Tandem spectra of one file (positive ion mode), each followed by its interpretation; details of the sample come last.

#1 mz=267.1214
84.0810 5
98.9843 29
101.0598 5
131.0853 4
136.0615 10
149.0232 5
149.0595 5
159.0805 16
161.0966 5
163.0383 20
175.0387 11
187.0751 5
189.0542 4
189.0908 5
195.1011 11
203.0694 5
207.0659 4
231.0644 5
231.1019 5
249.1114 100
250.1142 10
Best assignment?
Ion C14H19O5+, likely [M+H]+ of C14H18O5; structure open. (p = 0.93). tR 7.6 min.
Annotated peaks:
- 101.0598 C5H9O2+
- 131.0853 C10H11+
- 149.0232 C8H5O3+
- 149.0595 C9H9O2+
- 159.0805 C11H11O+
- 161.0966 C11H13O+
- 163.0383 C9H7O3+
- 187.0751 C12H11O2+
- 189.0542 C11H9O3+
- 189.0908 C12H13O2+
- 195.1011 C11H15O3+
- 203.0694 C12H11O3+
- 207.0659 C11H11O4+
- 231.1019 C14H15O3+
- 249.1114 C14H17O4+

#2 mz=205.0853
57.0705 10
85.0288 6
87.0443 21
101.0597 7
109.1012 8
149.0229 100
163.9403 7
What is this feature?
Ion formula C12H13O3+; adduct and structure open. (p = 1.00). tR 7.5 min.
Annotated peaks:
- 57.0705 C4H9+
- 85.0288 C4H5O2+
- 87.0443 C4H7O2+
- 101.0597 C5H9O2+
- 149.0229 C8H5O3+

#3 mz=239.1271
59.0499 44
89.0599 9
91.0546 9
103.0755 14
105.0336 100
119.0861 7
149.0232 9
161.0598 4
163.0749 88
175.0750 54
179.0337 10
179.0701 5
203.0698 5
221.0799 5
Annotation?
Ion C13H19O4+, likely [M+H]+ of C13H18O4; structure open. (p = 0.95). tR 7.5 min.
Chance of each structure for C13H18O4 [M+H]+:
- 2-[2-(2-methoxyethoxy)ethoxy]-1-phenylethanone, COCCOCCOCC(=O)c1ccccc1 14%
- 1-(2-hydroxypropoxy)propan-2-yl benzoate, CC(O)COCC(C)OC(=O)c1ccccc1 9%
- not listed 77%
Annotated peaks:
- 59.0499 C3H7O+
- 89.0599 C4H9O2+
- 91.0546 C7H7+
- 103.0755 C5H11O2+
- 105.0336 C7H5O+
- 119.0861 C9H11+
- 161.0598 C10H9O2+
- 163.0749 C10H11O2+
- 175.0750 C11H11O2+
- 179.0701 C10H11O3+

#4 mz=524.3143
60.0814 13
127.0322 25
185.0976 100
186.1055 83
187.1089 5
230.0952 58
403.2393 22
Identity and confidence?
Not annotated. tR 7.6 min.

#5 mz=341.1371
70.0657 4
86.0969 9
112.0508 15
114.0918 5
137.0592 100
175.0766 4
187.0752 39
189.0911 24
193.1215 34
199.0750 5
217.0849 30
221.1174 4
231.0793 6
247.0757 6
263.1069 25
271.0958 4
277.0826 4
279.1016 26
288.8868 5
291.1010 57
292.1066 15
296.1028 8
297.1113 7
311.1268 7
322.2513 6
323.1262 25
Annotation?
Ion formula C20H21O5+; adduct and structure open. (p = 1.00). tR 7.5 min.
Annotated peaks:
- 137.0592 C8H9O2+
- 187.0752 C12H11O2+
- 189.0911 C12H13O2+
- 193.1215 C12H17O2+
- 199.0750 C13H11O2+
- 217.0849 C13H13O3+
- 221.1174 C13H17O3+
- 231.0793 C17H11O+
- 247.0757 C17H11O2+
- 263.1069 C18H15O2+
- 271.0958 C16H15O4+
- 279.1016 C18H15O3+
- 291.1010 C19H15O3+
- 297.1113 C18H17O4+
- 311.1268 C19H19O4+
- 323.1262 C20H19O4+

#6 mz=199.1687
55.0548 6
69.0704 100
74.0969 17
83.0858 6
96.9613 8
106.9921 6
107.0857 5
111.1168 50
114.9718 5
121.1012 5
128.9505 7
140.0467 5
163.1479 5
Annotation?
Ion formula C12H23O2+; adduct and structure open. (p = 1.00). tR 7.5 min.
Annotated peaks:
- 55.0548 C4H7+
- 69.0704 C5H9+
- 83.0858 C6H11+
- 107.0857 C8H11+
- 111.1168 C8H15+
- 121.1012 C9H13+
- 163.1479 C12H19+

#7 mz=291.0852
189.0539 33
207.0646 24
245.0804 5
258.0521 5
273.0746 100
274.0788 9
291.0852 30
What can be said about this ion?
Ion C15H15O6+, likely [M+H]+ of C15H14O6; structure open. (p = 0.99). tR 7.6 min.
Annotated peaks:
- 189.0539 C11H9O3+
- 207.0646 C11H11O4+
- 245.0804 C14H13O4+
- 273.0746 C15H13O5+
- 291.0852 C15H15O6+ precursor

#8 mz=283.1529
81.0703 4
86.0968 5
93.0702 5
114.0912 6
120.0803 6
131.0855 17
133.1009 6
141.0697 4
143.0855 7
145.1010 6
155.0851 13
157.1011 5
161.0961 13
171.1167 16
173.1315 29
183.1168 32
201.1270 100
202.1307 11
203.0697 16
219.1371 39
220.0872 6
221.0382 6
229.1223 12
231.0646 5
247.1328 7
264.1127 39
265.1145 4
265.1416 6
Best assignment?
Ion C15H23O5+, likely [M+H]+ of C15H22O5; structure open. (p = 0.96). tR 7.7 min.
Chance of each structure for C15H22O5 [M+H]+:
- CC(C)(O)C1=CCC23COC(C2)C(O)(C(=O)O)CCC13 15%
- not listed 85%
Annotated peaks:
- 81.0703 C6H9+
- 93.0702 C7H9+
- 131.0855 C10H11+
- 133.1009 C10H13+
- 141.0697 C11H9+
- 143.0855 C11H11+
- 145.1010 C11H13+
- 155.0851 C12H11+
- 157.1011 C12H13+
- 161.0961 C11H13O+
- 171.1167 C13H15+
- 173.1315 C13H17+
- 183.1168 C14H15+
- 201.1270 C14H17O+
- 203.0697 C12H11O3+
- 219.1371 C14H19O2+
- 229.1223 C15H17O2+
- 247.1328 C15H19O3+

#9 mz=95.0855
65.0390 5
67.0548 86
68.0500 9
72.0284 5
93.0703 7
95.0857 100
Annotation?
Ion formula C7H11+; adduct and structure open. May be an in-source fragment. (p = 0.99). tR 7.5 min.
Annotated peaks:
- 65.0390 C5H5+
- 67.0548 C5H7+
- 95.0857 C7H11+ precursor

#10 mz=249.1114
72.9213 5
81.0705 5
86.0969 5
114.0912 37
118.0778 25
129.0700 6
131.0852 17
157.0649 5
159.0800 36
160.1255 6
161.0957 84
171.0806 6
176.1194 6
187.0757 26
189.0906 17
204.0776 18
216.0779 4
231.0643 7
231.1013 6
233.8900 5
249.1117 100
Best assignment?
Ion formula C14H17O4+; adduct and structure open. (p = 0.99). tR 7.5 min.
Chance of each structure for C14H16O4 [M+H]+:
- COC(=O)C1(C)CCc2cc(OC)ccc2C1=O 11%
- not listed 89%
Annotated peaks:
- 81.0705 C6H9+
- 118.0778 C9H10+•
- 129.0700 C10H9+
- 131.0852 C10H11+
- 157.0649 C11H9O+
- 159.0800 C11H11O+
- 161.0957 C11H13O+
- 171.0806 C12H11O+
- 187.0757 C12H11O2+
- 189.0906 C12H13O2+
- 204.0776 C12H12O3+•
- 231.1013 C14H15O3+
- 249.1117 C14H17O4+ precursor

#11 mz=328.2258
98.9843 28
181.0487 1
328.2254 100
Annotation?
Not annotated. tR 7.6 min.

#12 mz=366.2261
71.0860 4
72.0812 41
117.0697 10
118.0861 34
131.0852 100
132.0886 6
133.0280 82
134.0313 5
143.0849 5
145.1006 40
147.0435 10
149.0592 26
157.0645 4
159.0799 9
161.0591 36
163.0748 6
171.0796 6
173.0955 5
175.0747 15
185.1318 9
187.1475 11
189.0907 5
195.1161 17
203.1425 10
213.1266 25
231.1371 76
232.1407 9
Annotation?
Ion formula C20H32NO5+; adduct and structure open. (p = 1.00). tR 7.7 min.
Annotated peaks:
- 71.0860 C5H11+
- 72.0812 C4H10N+
- 117.0697 C9H9+
- 118.0861 C5H12NO2+
- 131.0852 C10H11+
- 133.0280 C8H5O2+
- 143.0849 C11H11+
- 145.1006 C11H13+
- 147.0435 C9H7O2+
- 149.0592 C9H9O2+
- 157.0645 C11H9O+
- 159.0799 C11H11O+
- 161.0591 C10H9O2+
- 163.0748 C10H11O2+
- 171.0796 C12H11O+
- 173.0955 C12H13O+
- 175.0747 C11H11O2+
- 185.1318 C14H17+
- 187.1475 C14H19+
- 189.0907 C12H13O2+
- 195.1161 C15H15+
- 203.1425 C14H19O+
- 231.1371 C15H19O2+

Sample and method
The study covers: Bacteria, Fungi
Acquired on: Q Exactive Plus
Study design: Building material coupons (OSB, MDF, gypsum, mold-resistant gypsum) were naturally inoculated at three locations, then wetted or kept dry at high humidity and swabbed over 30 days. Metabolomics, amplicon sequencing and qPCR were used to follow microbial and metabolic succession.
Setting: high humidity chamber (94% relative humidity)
Material: building material coupon swab
Project: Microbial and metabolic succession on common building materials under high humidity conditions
